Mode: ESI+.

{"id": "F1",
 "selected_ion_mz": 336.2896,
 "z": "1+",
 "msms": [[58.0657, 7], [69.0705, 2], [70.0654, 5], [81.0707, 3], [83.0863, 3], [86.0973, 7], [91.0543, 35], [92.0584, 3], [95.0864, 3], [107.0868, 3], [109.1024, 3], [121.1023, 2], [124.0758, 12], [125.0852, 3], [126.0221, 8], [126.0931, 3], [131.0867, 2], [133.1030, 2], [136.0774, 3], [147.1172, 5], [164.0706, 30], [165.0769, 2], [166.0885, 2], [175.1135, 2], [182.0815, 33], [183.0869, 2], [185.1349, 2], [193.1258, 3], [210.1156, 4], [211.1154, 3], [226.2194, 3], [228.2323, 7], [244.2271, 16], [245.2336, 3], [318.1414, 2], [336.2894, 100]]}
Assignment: The ion is C21H38NO2+. (p = 0.92). tR 173 s.

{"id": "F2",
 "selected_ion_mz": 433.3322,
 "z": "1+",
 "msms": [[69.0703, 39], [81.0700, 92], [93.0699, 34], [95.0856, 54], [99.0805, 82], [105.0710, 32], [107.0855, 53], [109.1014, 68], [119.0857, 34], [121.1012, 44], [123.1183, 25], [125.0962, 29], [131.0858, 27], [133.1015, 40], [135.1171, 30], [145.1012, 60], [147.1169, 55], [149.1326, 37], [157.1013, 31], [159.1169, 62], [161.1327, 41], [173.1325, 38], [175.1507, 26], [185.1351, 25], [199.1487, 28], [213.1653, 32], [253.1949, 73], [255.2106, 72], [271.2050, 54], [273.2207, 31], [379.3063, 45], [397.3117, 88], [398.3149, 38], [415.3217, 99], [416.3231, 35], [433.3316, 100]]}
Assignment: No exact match. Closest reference: 5beta-Bufol, CC(CCCC(C)(O)CO)C1CCC2C3C(O)CC4CC(O)CCC4(C)C3CC(O)C12C ([M+H-2H2O]+ 417.3363), shifted by +15.9949 (+O). (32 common, 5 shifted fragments) Ion formula C27H45O4+. The scaffold is a hypothesis. tR 217 s.

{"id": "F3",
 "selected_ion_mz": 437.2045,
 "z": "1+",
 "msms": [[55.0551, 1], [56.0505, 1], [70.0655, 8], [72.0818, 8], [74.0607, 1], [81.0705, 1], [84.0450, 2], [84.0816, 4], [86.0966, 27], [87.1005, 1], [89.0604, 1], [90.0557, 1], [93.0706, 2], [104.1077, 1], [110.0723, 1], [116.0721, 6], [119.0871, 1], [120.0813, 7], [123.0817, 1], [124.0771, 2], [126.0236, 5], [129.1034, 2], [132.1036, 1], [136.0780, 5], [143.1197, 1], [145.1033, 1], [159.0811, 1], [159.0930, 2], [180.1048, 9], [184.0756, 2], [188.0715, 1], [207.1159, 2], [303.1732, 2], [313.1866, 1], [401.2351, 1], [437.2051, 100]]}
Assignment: C23H30N2NaO5+; most likely C23H30N2O5 as [M+Na]+. No structure assigned. This ion alone may not settle the call. (p = 0.93). tR 172 s.

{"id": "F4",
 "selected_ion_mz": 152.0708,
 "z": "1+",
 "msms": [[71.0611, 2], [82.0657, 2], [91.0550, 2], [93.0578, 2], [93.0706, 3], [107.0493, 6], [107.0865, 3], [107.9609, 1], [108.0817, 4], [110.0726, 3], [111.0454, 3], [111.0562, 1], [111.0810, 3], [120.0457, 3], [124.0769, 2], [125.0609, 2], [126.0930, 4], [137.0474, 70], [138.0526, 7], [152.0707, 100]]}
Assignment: The ion is C8H10NO2+. (p = 1.00). tR 136 s.

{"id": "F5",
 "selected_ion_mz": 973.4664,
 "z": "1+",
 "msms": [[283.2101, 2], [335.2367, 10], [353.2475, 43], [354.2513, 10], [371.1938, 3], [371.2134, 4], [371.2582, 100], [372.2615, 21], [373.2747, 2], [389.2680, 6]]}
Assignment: The ion is C48H77O16S2+. This ion alone may not settle the call. (p = 0.97). tR 224 s.

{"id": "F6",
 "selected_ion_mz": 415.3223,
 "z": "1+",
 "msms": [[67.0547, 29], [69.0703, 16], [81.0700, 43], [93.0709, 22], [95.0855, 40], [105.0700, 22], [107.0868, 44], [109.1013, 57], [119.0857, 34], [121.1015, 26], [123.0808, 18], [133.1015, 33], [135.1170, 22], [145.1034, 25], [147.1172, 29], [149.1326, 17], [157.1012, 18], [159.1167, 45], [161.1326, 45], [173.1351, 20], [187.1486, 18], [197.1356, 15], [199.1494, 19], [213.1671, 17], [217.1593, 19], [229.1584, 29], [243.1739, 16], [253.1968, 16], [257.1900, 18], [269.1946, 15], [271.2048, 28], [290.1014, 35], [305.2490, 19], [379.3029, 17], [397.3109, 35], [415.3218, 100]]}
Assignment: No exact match. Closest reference: 24-oxocholesterol (LMST01010133), CC(C)C(=O)CCC(C)C1CCC2C3CC=C4CC(O)CCC4(C)C3CCC12C ([M+H]+ 401.3414), shifted by +13.9793 (+O -H2). 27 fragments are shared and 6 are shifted. That gives C27H42O3 ([M+H]+). The link is tentative. tR 222 s.

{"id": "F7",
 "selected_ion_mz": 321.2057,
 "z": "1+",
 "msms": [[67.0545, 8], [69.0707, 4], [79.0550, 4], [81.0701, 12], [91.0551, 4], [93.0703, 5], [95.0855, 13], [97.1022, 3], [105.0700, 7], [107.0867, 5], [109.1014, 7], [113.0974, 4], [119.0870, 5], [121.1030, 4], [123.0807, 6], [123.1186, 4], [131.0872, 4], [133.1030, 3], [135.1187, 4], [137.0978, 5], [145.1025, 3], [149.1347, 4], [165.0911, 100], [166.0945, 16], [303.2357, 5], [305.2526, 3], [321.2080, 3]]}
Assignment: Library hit: 5'-Carboxy-alpha-chromanol; C19H28O4; [M+H]+; C(CCC(C)C(=O)O)C1(C)CCc2c(C)c(O)c(C)c(C)c2O1. tR 296 s.

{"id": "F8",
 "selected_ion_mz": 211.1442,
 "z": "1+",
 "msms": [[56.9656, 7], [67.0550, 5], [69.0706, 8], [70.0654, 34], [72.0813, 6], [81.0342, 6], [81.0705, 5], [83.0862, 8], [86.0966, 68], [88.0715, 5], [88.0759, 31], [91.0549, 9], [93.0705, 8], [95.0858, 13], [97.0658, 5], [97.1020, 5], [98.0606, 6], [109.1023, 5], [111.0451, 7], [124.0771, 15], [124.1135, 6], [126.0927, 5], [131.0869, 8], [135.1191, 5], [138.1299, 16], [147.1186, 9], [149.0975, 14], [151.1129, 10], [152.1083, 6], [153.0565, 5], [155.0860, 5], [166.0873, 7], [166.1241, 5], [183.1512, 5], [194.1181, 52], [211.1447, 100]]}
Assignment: Peaks explained: 194.1181 C11H16NO2+, 88.0759 C4H10NO+, 86.0966 C5H12N+, 70.0654 C4H8N+. C11H19N2O2+; most likely C11H18N2O2 as [M+H]+. No structure assigned. (p = 0.82). tR 156 s.

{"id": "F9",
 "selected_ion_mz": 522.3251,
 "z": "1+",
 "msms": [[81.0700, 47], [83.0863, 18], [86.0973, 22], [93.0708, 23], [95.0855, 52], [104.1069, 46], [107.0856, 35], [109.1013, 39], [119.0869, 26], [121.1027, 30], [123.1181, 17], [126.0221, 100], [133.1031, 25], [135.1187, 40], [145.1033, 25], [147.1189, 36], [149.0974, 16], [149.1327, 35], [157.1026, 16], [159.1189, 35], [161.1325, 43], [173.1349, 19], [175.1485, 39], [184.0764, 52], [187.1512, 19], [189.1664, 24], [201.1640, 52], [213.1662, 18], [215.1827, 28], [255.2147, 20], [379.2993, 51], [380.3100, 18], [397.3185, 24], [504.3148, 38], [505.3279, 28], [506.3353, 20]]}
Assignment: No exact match. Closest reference: Taurochenodeoxycholic acid, CC(CCC(=O)NCCS(=O)(=O)O)C1CCC2C3C(O)CC4CC(O)CCC4(C)C3CCC12C ([M+H-2H2O]+ 464.2829), shifted by +58.0419 (+C3H6O). (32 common, 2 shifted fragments) Ion formula C29H48NO5S+. The scaffold is a hypothesis. tR 282 s.

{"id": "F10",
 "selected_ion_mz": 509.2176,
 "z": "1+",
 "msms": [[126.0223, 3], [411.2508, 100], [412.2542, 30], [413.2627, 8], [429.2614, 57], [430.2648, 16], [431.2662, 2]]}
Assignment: Peaks explained: 429.2614 C24H38NaO5+, 411.2508 C24H36NaO4+. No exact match. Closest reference: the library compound, CC(CCC(=O)O)C1CCC2C3C(O)CC4CC(OS(=O)(=O)O)CCC4(C)C3CC(O)C12C ([M+Na]+ 511.2336), shifted by -2.0157 (-H2). (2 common, 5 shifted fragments) So [M+Na]+ of C24H38O8S. Reads as two fewer hydrogens (one more ring or double bond). tR 223 s.

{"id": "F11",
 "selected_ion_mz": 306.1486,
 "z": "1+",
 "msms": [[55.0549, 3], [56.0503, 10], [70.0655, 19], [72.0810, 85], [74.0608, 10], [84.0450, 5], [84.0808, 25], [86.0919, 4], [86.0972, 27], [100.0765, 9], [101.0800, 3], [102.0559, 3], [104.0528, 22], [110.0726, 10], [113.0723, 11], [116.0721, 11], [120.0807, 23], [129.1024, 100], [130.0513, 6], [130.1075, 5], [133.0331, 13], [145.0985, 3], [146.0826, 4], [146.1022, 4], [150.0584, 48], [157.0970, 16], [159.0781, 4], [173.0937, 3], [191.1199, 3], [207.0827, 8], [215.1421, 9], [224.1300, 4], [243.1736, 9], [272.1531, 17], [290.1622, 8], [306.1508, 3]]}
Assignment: Fragments: 150.0584 C5H12NO2S+, 129.1024 C6H13N2O+, 72.0810 C4H10N+. C12H24N3O4S+; most likely C12H23N3O4S as [M+H]+. No structure assigned. (p = 0.96). tR 64 s.
Structure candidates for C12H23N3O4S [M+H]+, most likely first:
  Val-Gly-Met, CSCCC(NC(=O)CNC(=O)C(N)C(C)C)C(=O)O, p=0.23
  Gly-Val-Met, CSCCC(NC(=O)C(NC(=O)CN)C(C)C)C(=O)O, p=0.10
  something else, p=0.67

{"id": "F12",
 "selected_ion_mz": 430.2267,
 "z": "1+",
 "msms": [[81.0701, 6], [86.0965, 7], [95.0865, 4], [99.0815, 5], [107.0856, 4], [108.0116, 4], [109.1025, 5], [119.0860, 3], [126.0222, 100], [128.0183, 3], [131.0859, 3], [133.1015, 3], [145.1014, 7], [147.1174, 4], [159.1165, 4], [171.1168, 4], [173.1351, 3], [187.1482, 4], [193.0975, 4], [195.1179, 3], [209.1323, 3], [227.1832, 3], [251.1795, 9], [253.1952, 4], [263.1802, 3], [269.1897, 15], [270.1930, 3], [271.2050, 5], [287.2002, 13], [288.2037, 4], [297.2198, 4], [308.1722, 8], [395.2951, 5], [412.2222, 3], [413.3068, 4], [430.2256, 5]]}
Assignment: The ion is best explained as C21H36NO6S+. tR 188 s.

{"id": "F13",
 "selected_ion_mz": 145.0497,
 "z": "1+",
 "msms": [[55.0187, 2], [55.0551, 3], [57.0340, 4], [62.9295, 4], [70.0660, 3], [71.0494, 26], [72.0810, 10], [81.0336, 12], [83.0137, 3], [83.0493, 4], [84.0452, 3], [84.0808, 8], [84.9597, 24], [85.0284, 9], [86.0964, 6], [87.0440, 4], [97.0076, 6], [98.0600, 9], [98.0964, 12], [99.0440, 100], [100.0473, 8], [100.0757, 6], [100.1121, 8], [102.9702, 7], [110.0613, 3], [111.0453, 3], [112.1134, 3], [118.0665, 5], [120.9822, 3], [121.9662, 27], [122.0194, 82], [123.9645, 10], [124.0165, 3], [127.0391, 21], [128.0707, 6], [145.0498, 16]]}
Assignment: The ion is C6H9O4+. (p = 0.99). tR 92 s.

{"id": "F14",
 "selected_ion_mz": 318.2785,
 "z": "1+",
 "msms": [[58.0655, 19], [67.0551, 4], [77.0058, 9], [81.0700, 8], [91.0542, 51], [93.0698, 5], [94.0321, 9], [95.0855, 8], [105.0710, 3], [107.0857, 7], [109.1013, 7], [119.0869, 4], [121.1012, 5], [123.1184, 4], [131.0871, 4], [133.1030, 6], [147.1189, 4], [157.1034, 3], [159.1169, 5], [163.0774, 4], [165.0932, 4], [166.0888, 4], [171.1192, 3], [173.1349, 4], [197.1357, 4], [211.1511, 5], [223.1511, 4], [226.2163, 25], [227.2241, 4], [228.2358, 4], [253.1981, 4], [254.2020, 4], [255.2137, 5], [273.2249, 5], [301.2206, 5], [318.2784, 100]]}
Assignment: Fragment formulas: 226.2163 C14H28NO+, 91.0542 C7H7+, 81.0700 C6H9+, 58.0655 C3H8N+. C21H36NO+; most likely C21H36NO as [M]+. No structure assigned. (p = 0.90). tR 241 s.
Structure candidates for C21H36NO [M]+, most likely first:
  CC(=O)CCCCCCCCCC[N+](C)(C)Cc1ccccc1 (in silico), p=0.17
  something else, p=0.83

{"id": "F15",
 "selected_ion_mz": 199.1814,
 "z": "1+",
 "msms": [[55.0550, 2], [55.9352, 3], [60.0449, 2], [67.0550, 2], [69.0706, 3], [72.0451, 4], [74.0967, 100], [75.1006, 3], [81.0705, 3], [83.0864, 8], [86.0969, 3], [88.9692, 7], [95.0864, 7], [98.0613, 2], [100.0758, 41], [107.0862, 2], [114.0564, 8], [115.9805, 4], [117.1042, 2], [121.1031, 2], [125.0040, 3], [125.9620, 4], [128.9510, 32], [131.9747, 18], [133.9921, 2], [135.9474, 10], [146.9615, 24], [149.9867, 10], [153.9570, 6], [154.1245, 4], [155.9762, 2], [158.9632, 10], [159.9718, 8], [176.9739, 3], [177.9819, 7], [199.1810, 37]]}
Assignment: C11H23N2O+; most likely C11H22N2O as [M+H]+. No structure assigned. (p = 0.93). tR 269 s.
Structure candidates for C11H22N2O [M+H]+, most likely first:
  3-cyclohexyl-1,1-diethylurea, CCN(CC)C(=O)NC1CCCCC1, p=0.22
  something else, p=0.78

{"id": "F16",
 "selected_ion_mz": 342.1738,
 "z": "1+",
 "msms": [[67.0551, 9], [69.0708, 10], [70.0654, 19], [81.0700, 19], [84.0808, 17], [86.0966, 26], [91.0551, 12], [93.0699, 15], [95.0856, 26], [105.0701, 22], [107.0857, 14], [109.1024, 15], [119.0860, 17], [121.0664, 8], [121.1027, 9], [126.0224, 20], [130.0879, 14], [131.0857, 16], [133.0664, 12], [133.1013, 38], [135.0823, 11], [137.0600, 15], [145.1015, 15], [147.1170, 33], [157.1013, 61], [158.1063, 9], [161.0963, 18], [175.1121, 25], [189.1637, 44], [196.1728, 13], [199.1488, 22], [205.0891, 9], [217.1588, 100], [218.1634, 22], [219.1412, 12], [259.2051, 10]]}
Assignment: The ion is C17H28NO4S+. (p = 0.97). tR 180 s.

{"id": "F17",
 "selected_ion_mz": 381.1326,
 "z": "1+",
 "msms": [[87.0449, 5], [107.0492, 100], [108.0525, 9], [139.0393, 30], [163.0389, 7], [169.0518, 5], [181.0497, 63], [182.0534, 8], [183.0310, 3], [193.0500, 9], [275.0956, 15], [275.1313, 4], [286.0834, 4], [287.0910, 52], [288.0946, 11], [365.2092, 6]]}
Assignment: C22H21O6+; most likely C22H20O6 as [M+H]+. No structure assigned. Class: Diarylheptanoids. (p = 0.97). tR 279 s.
Structure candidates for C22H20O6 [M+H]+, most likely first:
  O=C(CCc1ccc(O)cc1)c1c(O)cc(O)c(Cc2ccccc2O)c1O (in silico), p=0.17
  CC(=O)c1c(O)c(Cc2ccccc2O)c(O)c(Cc2ccccc2O)c1O, p=0.04
  something else, p=0.79

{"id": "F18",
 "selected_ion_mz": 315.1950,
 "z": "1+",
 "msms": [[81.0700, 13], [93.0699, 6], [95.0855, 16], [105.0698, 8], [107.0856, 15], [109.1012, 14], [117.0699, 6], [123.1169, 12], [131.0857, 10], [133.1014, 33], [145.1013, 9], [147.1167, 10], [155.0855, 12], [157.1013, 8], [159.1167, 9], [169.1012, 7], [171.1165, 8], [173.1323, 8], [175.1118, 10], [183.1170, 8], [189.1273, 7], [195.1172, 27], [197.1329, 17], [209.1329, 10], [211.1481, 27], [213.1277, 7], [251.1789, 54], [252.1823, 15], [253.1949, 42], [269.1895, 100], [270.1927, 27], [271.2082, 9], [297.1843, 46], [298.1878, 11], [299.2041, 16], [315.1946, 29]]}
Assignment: Peaks explained: 297.1843 C20H25O2+, 269.1895 C19H25O+, 251.1789 C19H23+. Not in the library, but it fragments like 9-hydroxy-7-(2-hydroxypropan-2-yl)-1,4a-dimethyl-2,3,4,9,10,10a-hexahydrophenanthrene-1-carboxylic acid (CC(C)(O)c1ccc2c(c1)C(O)CC1C(C)(C(=O)O)CCCC21C) offset by -18.0106 = -H2O. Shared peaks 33, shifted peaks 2. Ion formula C20H27O3+. The formula is firmer than the structure. tR 243 s.

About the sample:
Source: Mus musculus
Instrument: Q-Exactive
Preparation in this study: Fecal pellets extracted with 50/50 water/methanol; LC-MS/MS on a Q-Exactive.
This injection: setting: On counter; genotype: LDLR knockout; cage: 4; treatment: room air control; latitude and longitude as deposited: 32.84 N, 117.26 W; dose: 8 weeks; material: feces; medium: high-fat diet; time: collection 11; extract: 50/50 water/methanol
Study: Mouse Fecal Metabolites
